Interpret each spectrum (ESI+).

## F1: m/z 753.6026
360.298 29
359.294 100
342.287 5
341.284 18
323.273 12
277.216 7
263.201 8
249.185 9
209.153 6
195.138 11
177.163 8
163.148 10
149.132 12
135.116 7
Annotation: Peaks explained: 359.294 C24H39O2+, 341.284 C24H37O+. Ion formula C48H81O6+; adduct and structure open. Estimated probability 1.00. Retention time: 6.8 min.

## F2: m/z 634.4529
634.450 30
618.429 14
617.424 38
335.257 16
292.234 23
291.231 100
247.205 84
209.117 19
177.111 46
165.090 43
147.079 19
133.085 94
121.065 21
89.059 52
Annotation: Main product ions: 291.231 C19H31O2+, 247.205 C17H27O+, 133.085 C6H13O3+, 89.059 C4H9O2+. Tentative: Nonoxynol-9 (C33H60O10, [M+NH4]+), CCCCCCCCCc1ccc(OCCOCCOCCOCCOCCOCCOCCOCCOCCO)cc1, or a close isomer. Retention time: 6.9 min.

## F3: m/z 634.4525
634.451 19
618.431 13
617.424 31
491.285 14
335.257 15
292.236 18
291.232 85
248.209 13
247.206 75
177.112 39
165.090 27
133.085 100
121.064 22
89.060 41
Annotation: Assigned ions: 291.232 C19H31O2+, 247.206 C17H27O+, 133.085 C6H13O3+. Formula C33H60O10, ion [M+NH4]+. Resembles Nonoxynol-9 (CCCCCCCCCc1ccc(OCCOCCOCCOCCOCCOCCOCCOCCOCCO)cc1) but not peak for peak; possibly an isomer. Retention time: 7.0 min.

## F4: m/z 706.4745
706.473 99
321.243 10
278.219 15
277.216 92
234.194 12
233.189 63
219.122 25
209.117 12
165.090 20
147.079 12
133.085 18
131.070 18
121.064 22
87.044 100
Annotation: Assigned ions: 277.216 C18H29O2+, 233.189 C16H25O+, 87.044 C4H7O2+. Ion C36H68NO12+, likely [M+NH4]+ of C36H64O12; structure open. Estimated probability 0.98. Retention time: 7.1 min.
Structure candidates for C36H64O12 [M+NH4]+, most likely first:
- CCCCCCCCc1ccc(OCCOCCOCCOCCOCCOCCOCCOCCOCCOCCOC(C)=O)cc1 20%
- CC(=O)OCCOCCOCCOCCOCCOCCOCCOCCOCCOCCOc1ccc(C(C)(C)CC(C)(C)C)cc1 (in silico) 13%
- something else 67%

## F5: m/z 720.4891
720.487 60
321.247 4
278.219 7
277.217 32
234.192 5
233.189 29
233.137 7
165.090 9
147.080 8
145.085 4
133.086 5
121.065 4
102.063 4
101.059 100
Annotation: Ion C37H70NO12+, likely [M+NH4]+ of C37H66O12; structure open. Estimated probability 0.99. Retention time: 7.4 min.
Structure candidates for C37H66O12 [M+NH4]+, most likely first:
- CCCCCCCCc1ccc(OCCOCCOCCOCCOCCOCCOCCOCCOCCOCCOC(=O)CC)cc1 (in silico) 16%
- CCC(=O)OCCOCCOCCOCCOCCOCCOCCOCCOCCOCCOc1ccc(C(C)(C)CC(C)(C)C)cc1 (in silico) 6%
- CCCCCCCCc1ccc(OCCOCCOCCOCCOCCOCCOCCOCCOCCOCCC(=O)OCC)cc1 5%
- something else 73%

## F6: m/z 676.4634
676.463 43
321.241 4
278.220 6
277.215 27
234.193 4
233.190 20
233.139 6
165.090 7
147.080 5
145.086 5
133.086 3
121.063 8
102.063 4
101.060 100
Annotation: Peaks explained: 277.215 C18H29O2+, 233.190 C16H25O+, 165.090 C10H13O2+, 147.080 C10H11O+, 121.063 C8H9O+, 101.060 C5H9O2+. Ion C35H66NO11+, likely [M+NH4]+ of C35H62O11; structure open. Likely class: Benzene and substituted derivatives. Estimated probability 0.99. Retention time: 7.4 min.
Structure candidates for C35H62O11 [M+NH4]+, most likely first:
- CCC(=O)OCCOCCOCCOCCOCCOCCOCCOCCOCCOc1ccc(C(C)(C)CC(C)(C)C)cc1 (in silico) 11%
- something else 89%

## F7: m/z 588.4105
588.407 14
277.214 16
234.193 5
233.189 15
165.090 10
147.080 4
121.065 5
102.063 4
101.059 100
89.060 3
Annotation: Assigned ions: 233.189 C16H25O+, 101.059 C5H9O2+. Ion C31H58NO9+, likely [M+NH4]+ of C31H54O9; structure open. Estimated probability 0.99. Retention time: 7.5 min.
Structure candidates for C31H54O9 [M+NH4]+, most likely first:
- CCCCCCCCc1ccc(OCCOCCOCCOCCOCCOCCOCCOC(=O)CC)cc1 (in silico) 18%
- CCCCCCCCc1ccc(OCCOCCOCCOCCOCCOCCOCCC(=O)OCC)cc1 5%
- CCC(=O)OCCOCCOCCOCCOCCOCCOCCOc1ccc(C(C)(C)CC(C)(C)C)cc1 (in silico) 3%
- something else 74%

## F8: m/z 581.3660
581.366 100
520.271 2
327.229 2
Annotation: Ion C30H54NaO9+, likely [M+Na]+ of C30H54O9; structure open. This ion alone may not settle the call. Estimated probability 0.91. Retention time: 8.4 min.

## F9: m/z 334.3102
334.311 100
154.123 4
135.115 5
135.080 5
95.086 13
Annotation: Ion formula C22H40NO+; adduct and structure open. Estimated probability 0.99. Retention time: 8.4 min.

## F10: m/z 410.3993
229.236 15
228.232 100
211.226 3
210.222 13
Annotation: Fragment formulas: 228.232 C14H30NO+, 210.222 C14H28N+. Ion formula C26H52NO2+; adduct and structure open. Likely class: Fatty Acyls. Estimated probability 0.97. Retention time: 9.5 min.

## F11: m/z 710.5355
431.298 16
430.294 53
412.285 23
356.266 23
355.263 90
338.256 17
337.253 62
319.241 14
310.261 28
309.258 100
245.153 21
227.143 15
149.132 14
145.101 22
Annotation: Assigned ions: 355.263 C24H35O2+, 337.253 C24H33O+, 309.258 C23H33+. Ion C44H72NO6+, likely [M+H]+ of C44H71NO6; structure open. Estimated probability 0.96. Retention time: 9.5 min.
Structure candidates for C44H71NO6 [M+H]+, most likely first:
- CCCCCC=CCC=CCCCCCCCC(=O)OC1CCC2(C)C(CCC3C2CC(=O)C2(C)C(C(C)CCC(=O)NCC(=O)O)CCC32)C1 (in silico) 21%
- something else 79%

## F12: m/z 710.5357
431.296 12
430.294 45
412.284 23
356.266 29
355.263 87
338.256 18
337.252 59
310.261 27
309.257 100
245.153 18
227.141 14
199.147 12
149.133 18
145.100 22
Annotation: Peaks explained: 355.263 C24H35O2+, 309.257 C23H33+. Ion C44H72NO6+, likely [M+H]+ of C44H71NO6; structure open. Likely class: Steroids and steroid derivatives. Estimated probability 0.96. Retention time: 9.6 min.
Structure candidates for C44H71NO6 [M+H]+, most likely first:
- CCCCCC=CCC=CCCCCCCCC(=O)OC1CCC2(C)C(CCC3C2CC(=O)C2(C)C(C(C)CCC(=O)NCC(=O)O)CCC32)C1 (in silico) 21%
- something else 79%

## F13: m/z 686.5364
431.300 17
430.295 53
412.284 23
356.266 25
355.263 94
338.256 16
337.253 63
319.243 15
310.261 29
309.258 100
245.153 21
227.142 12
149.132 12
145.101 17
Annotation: Ion C42H72NO6+, likely [M+H]+ of C42H71NO6; structure open. Likely class: Steroids and steroid derivatives. Estimated probability 0.98. Retention time: 9.9 min.
Structure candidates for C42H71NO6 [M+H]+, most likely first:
- CCCCCCCCCCCCCCCC(=O)OC1CCC2(C)C(CCC3C2CC(=O)C2(C)C(C(C)CCC(=O)NCC(=O)O)CCC32)C1 (in silico) 18%
- something else 82%

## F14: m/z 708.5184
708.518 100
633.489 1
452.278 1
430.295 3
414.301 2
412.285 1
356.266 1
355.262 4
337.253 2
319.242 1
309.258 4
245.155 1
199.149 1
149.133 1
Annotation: Ion C42H71NNaO6+, likely [M+Na]+ of C42H71NO6; structure open. This ion alone may not settle the call. Estimated probability 0.91. Retention time: 9.9 min.

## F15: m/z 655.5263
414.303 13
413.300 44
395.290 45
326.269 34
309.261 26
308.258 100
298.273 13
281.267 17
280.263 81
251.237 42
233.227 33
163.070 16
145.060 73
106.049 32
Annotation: Peaks explained: 395.290 C22H39N2O4+, 308.258 C19H34NO2+, 280.263 C18H34NO+, 145.060 C5H9N2O3+. Ion C37H71N2O7+, likely [M+H]+ of C37H70N2O7; structure open. Likely class: Carboxylic acids and derivatives. Estimated probability 1.00. Retention time: 10.0 min.
Structure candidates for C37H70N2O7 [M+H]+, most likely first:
- CC(C)CCCCCCCCCCCC(=O)OC(CCCCCCCCCCCC(C)C)CC(=O)NCC(=O)NC(CO)C(=O)O 49%
- NAGlySer 15:0/17:0, CCCCCCCCCCCCCCC(=O)OC(CCCCCCCC)CCCCCCCC(=O)NCC(=O)NC(CO)C(=O)O 5%
- something else 46%

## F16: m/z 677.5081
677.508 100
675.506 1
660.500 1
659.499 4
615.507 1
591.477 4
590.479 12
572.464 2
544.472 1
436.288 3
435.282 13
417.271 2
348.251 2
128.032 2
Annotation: Fragments: 590.479 C36H64NO5+, 435.282 C22H40N2NaO5+, 417.271 C22H38N2NaO4+, 128.032 C3H7NNaO3+. Ion C37H70N2NaO7+, likely [M+Na]+ of C37H70N2O7; structure open. Likely class: Carboxylic acids and derivatives. Estimated probability 0.99. Retention time: 10.0 min.
Structure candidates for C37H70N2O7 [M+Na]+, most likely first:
- CC(C)CCCCCCCCCCCC(=O)OC(CCCCCCCCCCCC(C)C)CC(=O)NCC(=O)NC(CO)C(=O)O 48%
- NAGlySer 15:0/17:0, CCCCCCCCCCCCCCC(=O)OC(CCCCCCCC)CCCCCCCC(=O)NCC(=O)NC(CO)C(=O)O 7%
- CCCC(C)CCCCCCCCCC(CC(=O)NCC(=O)NC(CO)C(=O)O)OC(=O)CCCCCCCCCCCC(C)C 5%
- something else 40%

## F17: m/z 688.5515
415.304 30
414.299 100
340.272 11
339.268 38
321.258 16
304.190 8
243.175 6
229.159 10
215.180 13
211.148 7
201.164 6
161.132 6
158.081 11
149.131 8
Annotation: Main product ions: 414.299 C26H40NO3+, 339.268 C24H35O+, 321.258 C24H33+. Ion C42H74NO6+, likely [M+H]+ of C42H73NO6; structure open. Likely class: Steroids and steroid derivatives. Estimated probability 0.96. Retention time: 10.2 min.
Structure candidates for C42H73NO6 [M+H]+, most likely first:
- CCCCCCCCCCCCCCCC(=O)OC1CCC2(C)C(CCC3C2CC(O)C2(C)C(C(C)CCC(=O)NCC(=O)O)CCC32)C1 45%
- something else 55%

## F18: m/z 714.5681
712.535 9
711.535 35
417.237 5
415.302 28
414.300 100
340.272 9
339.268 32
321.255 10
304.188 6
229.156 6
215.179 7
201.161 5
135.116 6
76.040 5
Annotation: Peaks explained: 414.300 C26H40NO3+, 339.268 C24H35O+, 321.255 C24H33+. Ion C44H76NO6+, likely [M+H]+ of C44H75NO6; structure open. Estimated probability 0.92. Retention time: 10.3 min.
Structure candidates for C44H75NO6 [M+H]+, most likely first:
- CCCCCCCCC=CCCCCCCCC(=O)OC1CCC2(C)C(CCC3C2CC(O)C2(C)C(C(C)CCC(=O)NCC(=O)O)CCC32)C1 (in silico) 14%
- something else 86%

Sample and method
Sample origin: Homo sapiens
MS platform: maXis
Preparation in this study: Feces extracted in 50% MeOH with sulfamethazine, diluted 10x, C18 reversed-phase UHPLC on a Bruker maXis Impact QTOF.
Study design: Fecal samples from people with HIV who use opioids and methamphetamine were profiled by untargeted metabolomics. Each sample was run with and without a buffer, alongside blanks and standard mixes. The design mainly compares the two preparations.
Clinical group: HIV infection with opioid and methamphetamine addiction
Extract: 50% methanol
Treatment: with buffer
Material: feces
Method: C18 RP-UHPLC, Bruker maXis Impact
Data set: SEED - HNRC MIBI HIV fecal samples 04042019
Tags: CMI, SEED, HIV, fecal, Human
